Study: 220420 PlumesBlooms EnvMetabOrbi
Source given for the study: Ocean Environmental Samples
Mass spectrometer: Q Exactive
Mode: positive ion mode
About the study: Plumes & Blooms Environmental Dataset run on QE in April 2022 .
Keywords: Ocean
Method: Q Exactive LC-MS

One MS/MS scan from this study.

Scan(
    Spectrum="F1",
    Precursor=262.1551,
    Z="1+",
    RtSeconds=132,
    data={245.103: 14, 244.138: 16, 244.116: 10, 227.092: 40, 219.113: (100, "C12H15N2O2+ (loss of C2H5N)"), 216.102: (7, "C13H14NO2+ (loss of CH6N2)"), 209.081: 28, 201.102: (8, "C12H13N2O+ (loss of C2H7NO)"), 199.097: 9, 191.070: 12, 185.081: 7, 181.086: 24, 177.102: (7, "C10H13N2O+ (loss of C4H7NO)"), 167.071: 15, 163.075: (16, "C10H11O2+ (loss of C4H9N3)"), 156.102: (8, "C8H14NO2+"), 153.091: (6, "C9H13O2+"), 153.055: 8, 152.071: (8, "C8H10NO2+"), 126.055: (7, "C6H8NO2+"), 125.060: (7, "C7H9O2+"), 121.065: (85, "C8H9O+"), 111.044: (9, "C6H7O2+"), 99.044: (7, "C5H7O2+"), 97.076: (45, "C5H9N2+"), 97.065: (16, "C6H9O+"), 95.049: (6, "C6H7O+"), 83.049: (7, "C5H7O+")}
)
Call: The ion is C14H20N3O2+. Estimated probability 0.99.
